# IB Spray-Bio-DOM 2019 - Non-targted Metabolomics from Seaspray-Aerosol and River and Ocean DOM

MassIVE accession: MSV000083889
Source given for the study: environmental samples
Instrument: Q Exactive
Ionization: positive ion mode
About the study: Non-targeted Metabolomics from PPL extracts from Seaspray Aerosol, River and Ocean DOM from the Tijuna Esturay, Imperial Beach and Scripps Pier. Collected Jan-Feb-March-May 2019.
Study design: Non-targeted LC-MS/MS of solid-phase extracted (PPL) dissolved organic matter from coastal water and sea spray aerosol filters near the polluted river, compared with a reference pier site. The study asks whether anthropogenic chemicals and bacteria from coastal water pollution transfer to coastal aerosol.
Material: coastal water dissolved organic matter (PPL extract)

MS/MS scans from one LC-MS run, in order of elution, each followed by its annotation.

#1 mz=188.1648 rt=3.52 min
above 50% of base peak: [188.1647 [C10H22NO2+ precursor]]
20-50%: [142.1593 [C9H20N+]]
5-20%: [86.0966 [C5H12N+], 100.1123 [C6H14N+], 114.0552, 132.1022 [C6H14NO2+], 153.0913]
below 5%: [156.0651, 160.0759, 171.1019]
Interpretation: C10H22NO2+; most likely C10H21NO2 as [M+H]+. No structure assigned. Class: Carboxylic acids and derivatives.
Candidates for C10H21NO2 [M+H]+, with the chance of each: 0.36 2-(dibutylamino)acetic acid, CCCCN(CCCC)CC(=O)O | 0.64 something else

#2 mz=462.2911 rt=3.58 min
above 50% of base peak: [89.0599 [C4H9O2+], 133.0862 [C6H13O3+]]
20-50%: [101.0599, 145.0862, 445.2652 [C19H41O11+]]
5-20%: [87.0443 [C4H7O2+], 177.1126 [C8H17O4+], 189.1124, 195.1229]
below 5%: [207.1230]
Interpretation: Level 3: related to the [M+NH4]+ ion of undecaethylene glycol, OCCOCCOCCOCCOCCOCCOCCOCCOCCOCCOCCO, with -C3H6O (-58.0419 Da). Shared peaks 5, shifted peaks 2. That gives C19H40O11 ([M+NH4]+). The scaffold is a hypothesis.

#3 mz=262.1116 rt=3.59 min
above 50% of base peak: [107.0494 [C7H7O+], 135.0443 [C8H7O2+], 185.0813 [C9H13O4+], 245.0847 [C11H17O4S+]]
20-50%: [79.0546 [C6H7+], 88.0760, 262.1106 [C11H20NO4S+ precursor]]
5-20%: [139.0757 [C8H11O2+], 153.0549 [C8H9O3+], 167.0708 [C9H11O3+]]
Interpretation: The ion is C11H20NO4S+.

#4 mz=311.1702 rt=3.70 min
above 50% of base peak: [117.0547 [C5H9O3+]]
20-50%: [89.0598 [C4H9O2+]]
5-20%: [133.0860 [C6H13O3+]]
below 5%: [161.0811 [C7H13O4+]]
Interpretation: The ion is C13H27O8+. Class: Carboxylic acids and derivatives.

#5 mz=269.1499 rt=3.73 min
above 50% of base peak: [148.1122 [C10H14N+], 175.1232 [C11H15N2+]]
5-20%: [84.0810 [C5H10N+], 94.0652 [C6H8N+], 158.0967 [C11H12N+], 176.1070 [C11H14NO+], 219.1133 [C12H15N2O2+], 237.1236 [C12H17N2O3+]]
Interpretation: C13H21N2O4+; most likely C13H20N2O4 as [M+H]+. No structure assigned. Class: Carboxylic acids and derivatives.
Candidates for C13H20N2O4 [M+H]+, with the chance of each: 0.15 COCc1ccc(C=O)n1CCCCC(N)C(=O)O (in silico) | 0.05 COC(=O)C(N)CCCCn1c(C=O)ccc1CO (in silico) | 0.80 something else

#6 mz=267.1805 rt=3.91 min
above 50% of base peak: [89.0599 [C4H9O2+], 117.0912 [C6H13O2+]]
20-50%: [133.0861 [C6H13O3+]]
5-20%: [99.0807 [C6H11O+], 103.0755 [C5H11O2+], 117.0548 [C5H9O3+], 147.1017 [C7H15O3+], 161.0965, 161.1176 [C8H17O3+], 203.1060]
Interpretation: C12H27O6+; most likely C12H26O6 as [M+H]+. No structure assigned.
Candidates for C12H26O6 [M+H]+, with the chance of each: 0.35 3,6,9,12,15-Pentaoxaheptadecan-1-ol, CCOCCOCCOCCOCCOCCO | 0.65 something else

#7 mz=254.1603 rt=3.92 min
above 50% of base peak: [103.0755 [C5H11O2+], 117.0548 [C5H9O3+]]
5-20%: [115.0756 [C6H11O2+], 194.0807, 208.0969, 209.1288, 236.0926, 236.1294, 237.1341 [C10H21O6+]]
below 5%: [222.0761]
Interpretation: C10H24NO6+; most likely C10H20O6 as [M+NH4]+. No structure assigned. Class: Carboxylic acids and derivatives.
Candidates for C10H20O6 [M+NH4]+, with the chance of each: 0.15 2-[2-(2-methoxyethoxy)ethoxy]ethyl 2-methoxyacetate, COCCOCCOCCOC(=O)COC | 0.13 methyl 2-[2-[2-(2-methoxyethoxy)ethoxy]ethoxy]acetate, COCCOCCOCCOCC(=O)OC | 0.12 COCCOCCOCCOC(=O)C(C)O (in silico) | 0.60 something else

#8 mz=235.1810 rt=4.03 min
above 50% of base peak: [86.0967 [C5H12N+]]
20-50%: [235.1806 [C14H23N2O+ precursor]]
5-20%: [189.1317]
Interpretation: C14H23N2O+; most likely C14H22N2O as [M+H]+. No structure assigned. Class: Benzene and substituted derivatives.

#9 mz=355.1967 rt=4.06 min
above 50% of base peak: [117.0548 [C5H9O3+]]
20-50%: [89.0599 [C4H9O2+]]
5-20%: [133.0861 [C6H13O3+], 161.0812 [C7H13O4+]]
Interpretation: The ion is C15H31O9+. Class: Carboxylic acids and derivatives.

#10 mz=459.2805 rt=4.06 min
above 50% of base peak: [89.0599 [C4H9O2+], 133.0861 [C6H13O3+]]
5-20%: [87.0443 [C4H7O2+], 177.1125 [C8H17O4+]]
Interpretation: The ion is C20H43O11+. Class: Organooxygen compounds.

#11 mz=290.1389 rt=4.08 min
above 50% of base peak: [168.1022 [C9H14NO2+ from *C1CC2CCC(C1C(=O)O)N2C], 290.1394 [C16H20NO4+ precursor]]
5-20%: [82.0654 [C5H8N+], 105.0337 [C7H5O+ benzoyl], 150.0916 [C9H12NO+]]
below 5%: [272.1288 [C16H18NO3+]]
Interpretation: Putatively Benzoylecgonine (C16H19NO4, [M+H]+): CN1C2CCC1C(C(=O)O)C(OC(=O)c1ccccc1)C2

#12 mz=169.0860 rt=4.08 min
above 50% of base peak: [109.0649 [C7H9O+]]
20-50%: [81.0701 [C6H9+], 123.0805 [C8H11O+]]
5-20%: [79.0545 [C6H7+], 111.0441 [C6H7O2+]]
Interpretation: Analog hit: Vanylglycol | COc1cc(C(O)CO)ccc1O | [M+H-H2O]+ | delta +2.0157 | +H2. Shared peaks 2, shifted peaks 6. That gives C9H13O3+. Probably two more hydrogens (a reduced form); the site is not known. The scaffold is a hypothesis.

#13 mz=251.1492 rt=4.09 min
above 50% of base peak: [101.0599 [C5H9O2+], 117.0549 [C5H9O3+]]
5-20%: [89.0599 [C4H9O2+], 99.0806 [C6H11O+], 113.0599 [C6H9O2+], 133.0861 [C6H13O3+], 178.1230, 206.1180, 233.1658, 234.1130]
Interpretation: C11H23O6+; most likely C11H22O6 as [M+H]+. No structure assigned.

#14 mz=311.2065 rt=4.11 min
above 50% of base peak: [89.0598 [C4H9O2+], 99.0806 [C6H11O+]]
20-50%: [81.0701 [C6H9+], 87.0443 [C4H7O2+], 133.0861 [C6H13O3+], 143.1069 [C8H15O2+], 187.1331, 311.2065 [C14H31O7+ precursor]]
5-20%: [107.0704 [C4H11O3+], 151.0967 [C6H15O4+]]
Interpretation: C14H31O7+; most likely C14H30O7 as [M+H]+. No structure assigned.

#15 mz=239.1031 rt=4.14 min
above 50% of base peak: [207.0770 [C10H11N2O3+], 221.0932 [C11H13N2O3+]]
20-50%: [239.1047 [C11H15N2O4+ precursor]]
5-20%: [89.0599 [C4H9O2+], 133.0763 [C8H9N2+], 147.0555 [C8H7N2O+], 161.0963, 179.0821 [C9H11N2O2+], 179.1057, 221.1170]
Interpretation: C11H15N2O4+; most likely C11H14N2O4 as [M+H]+. No structure assigned.
Candidates for C11H14N2O4 [M+H]+, with the chance of each: 0.17 3-[5-(3-methoxy-3-oxopropyl)pyrazin-2-yl]propanoic acid, COC(=O)CCc1cnc(CCC(=O)O)cn1 | 0.83 something else

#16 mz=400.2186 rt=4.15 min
above 50% of base peak: [103.0392 [C4H7O3+]]
20-50%: [89.0600 [C4H9O2+], 133.0862 [C6H13O3+]]
5-20%: [87.0443 [C4H7O2+], 117.0549 [C5H9O3+], 147.0657 [C6H11O4+], 319.1183, 347.1134, 365.1244, 383.1319]
Interpretation: C16H34NO10+; most likely C16H30O10 as [M+NH4]+. No structure assigned.

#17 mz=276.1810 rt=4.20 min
above 50% of base peak: [88.0759 [C4H10NO+], 106.0864 [C4H12NO2+]]
20-50%: [215.1282 [C11H19O4+], 258.1704 [C13H24NO4+]]
5-20%: [115.0755 [C6H11O2+], 142.0865 [C7H12NO2+], 154.0865, 202.1076 [C9H16NO4+], 234.1335 [C10H20NO5+], 240.1597 [C13H22NO3+]]
Interpretation: C13H26NO5+; most likely C13H25NO5 as [M+H]+. No structure assigned.

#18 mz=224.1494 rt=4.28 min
above 50% of base peak: [117.0547 [C5H9O3+]]
5-20%: [103.0754 [C5H11O2+], 207.1229 [C9H19O5+]]
Interpretation: C9H22NO5+; most likely C9H18O5 as [M+NH4]+. No structure assigned.
Candidates for C9H18O5 [M+NH4]+, with the chance of each: 0.24 methyl 2-[2-(2-ethoxyethoxy)ethoxy]acetate, CCOCCOCCOCC(=O)OC | 0.06 CCOCCOCCOC(=O)COC (in silico) | 0.70 something else

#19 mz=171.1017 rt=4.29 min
above 50% of base peak: [83.0857 [C6H11+], 111.0805 [C7H11O+], 125.0962 [C8H13O+]]
20-50%: [93.0700 [C7H9+], 107.0856 [C8H11+]]
5-20%: [153.0911 [C9H13O2+]]
Interpretation: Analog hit: 3-phenyllactic acid | O=C(O)C(O)Cc1ccccc1 | [M+H]+ | delta +4.0313 | +H4. 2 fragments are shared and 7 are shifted. Ion C9H15O3+, neutral C9H14O3. Probably four more hydrogens; the site is not known. The link is tentative.

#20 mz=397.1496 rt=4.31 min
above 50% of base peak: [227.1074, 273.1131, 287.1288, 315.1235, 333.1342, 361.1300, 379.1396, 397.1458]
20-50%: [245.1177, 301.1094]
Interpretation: Unassigned.

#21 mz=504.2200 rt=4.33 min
above 50% of base peak: [117.0548 [C5H9O3+], 138.0551 [C7H8NO2+], 176.0919 [C7H14NO4+]]
20-50%: [89.0599 [C4H9O2+], 116.0707 [C5H10NO2+], 144.0657 [C6H10NO3+], 168.0657 [C8H10NO3+], 186.0763 [C8H12NO4+], 301.1397 [C13H21N2O6+], 329.1350 [C14H21N2O7+]]
Interpretation: The ion is C21H34N3O11+.

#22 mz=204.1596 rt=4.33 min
above 50% of base peak: [88.0758 [C4H10NO+], 106.0864 [C4H12NO2+]]
20-50%: [143.1068 [C8H15O2+]]
5-20%: [137.0598, 141.0911 [C8H13O2+], 160.0871, 162.0551, 186.1490 [C10H20NO2+], 187.0966, 204.1587 [C10H22NO3+ precursor]]
Interpretation: The ion is C10H22NO3+. Class: Fatty Acyls.

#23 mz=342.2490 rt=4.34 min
above 50% of base peak: [75.0444 [C3H7O2+], 115.0755 [C6H11O2+], 133.0861 [C6H13O3+], 325.2221 [C15H33O7+]]
20-50%: [103.0755 [C5H11O2+], 117.0548 [C5H9O3+], 117.0912 [C6H13O2+], 147.1017 [C7H15O3+], 173.1176 [C9H17O3+], 191.1279]
Interpretation: C15H36NO7+; most likely C15H32O7 as [M+NH4]+. No structure assigned.
Candidates for C15H32O7 [M+NH4]+, with the chance of each: 0.11 CC(O)COCC(COCC(C)OCC(C)O)OCC(C)O | 0.89 something else

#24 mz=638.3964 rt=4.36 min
above 50% of base peak: [89.0599 [C4H9O2+], 133.0861 [C6H13O3+]]
20-50%: [177.1124 [C8H17O4+]]
5-20%: [87.0443 [C4H7O2+], 101.0599 [C5H9O2+], 145.0862 [C7H13O3+], 621.3702 [C27H57O15+]]
below 5%: [189.1124 [C9H17O4+], 239.1496 [C10H23O6+]]
Interpretation: C27H60NO15+; most likely C27H56O15 as [M+NH4]+. No structure assigned. Class: Glycerolipids.
Candidates for C27H56O15 [M+NH4]+, with the chance of each: 0.11 OCCOCCOCCOCCOCCOCCOCCOCCOCCOCCOCCOCOCCOCCO | 0.10 OCCOCCOCCOCCOCCOCCOCC(O)COCCOCCOCCOCCOCCOCCO (in silico) | 0.79 something else

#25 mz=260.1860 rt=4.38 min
above 50% of base peak: [99.0442 [C5H7O2+], 206.1543 [C13H20NO+], 224.1649 [C13H22NO2+], 242.1754 [C13H24NO3+], 260.1864 [C13H26NO4+ precursor]]
20-50%: [106.0864 [C4H12NO2+]]
5-20%: [81.0702 [C6H9+], 130.1228 [C7H16NO+], 161.1326 [C12H17+], 207.1383 [C13H19O2+]]
Interpretation: The ion is C13H26NO4+.

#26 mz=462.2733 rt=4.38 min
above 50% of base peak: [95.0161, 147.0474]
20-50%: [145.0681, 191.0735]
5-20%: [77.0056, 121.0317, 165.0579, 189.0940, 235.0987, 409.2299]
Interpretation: No confident match or formula.

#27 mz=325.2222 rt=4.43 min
above 50% of base peak: [75.0444 [C3H7O2+], 115.0756 [C6H11O2+], 133.0861 [C6H13O3+]]
20-50%: [89.0599 [C4H9O2+], 113.0598 [C6H9O2+], 150.0777, 164.0708, 191.1281 [C9H19O4+], 307.1211, 325.2192 [C15H33O7+ precursor]]
Interpretation: C15H33O7+; most likely C15H32O7 as [M+H]+. No structure assigned.

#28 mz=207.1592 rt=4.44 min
above 50% of base peak: [117.0911 [C6H13O2+], 131.1068 [C7H15O2+]]
5-20%: [99.0806 [C6H11O+], 105.0700 [C8H9+], 117.0548, 119.0857 [C9H11+], 147.0805, 148.0759, 161.0961, 189.0546]
Interpretation: C10H23O4+; most likely C10H22O4 as [M+H]+. No structure assigned.

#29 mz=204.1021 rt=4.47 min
above 50% of base peak: [130.0653 [C9H8N+], 204.1022 [C12H14NO2+ precursor]]
5-20%: [75.0444 [C3H7O2+]]
Interpretation: The ion is C12H14NO2+.

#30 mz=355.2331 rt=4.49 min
above 50% of base peak: [81.0701 [C6H9+], 89.0599 [C4H9O2+], 99.0806 [C6H11O+], 133.0861 [C6H13O3+], 143.1069 [C8H15O2+]]
20-50%: [87.0442 [C4H7O2+], 187.1331 [C10H19O3+], 355.2316 [C16H35O8+ precursor]]
5-20%: [107.0704 [C4H11O3+], 151.0967 [C6H15O4+]]
Interpretation: C16H35O8+; most likely C16H34O8 as [M+H]+. No structure assigned. Class: Organooxygen compounds.
Candidates for C16H34O8 [M+H]+, with the chance of each: 0.15 CCC(CO)(COCCOCCO)COCCOCCOCCO (in silico) | 0.85 something else
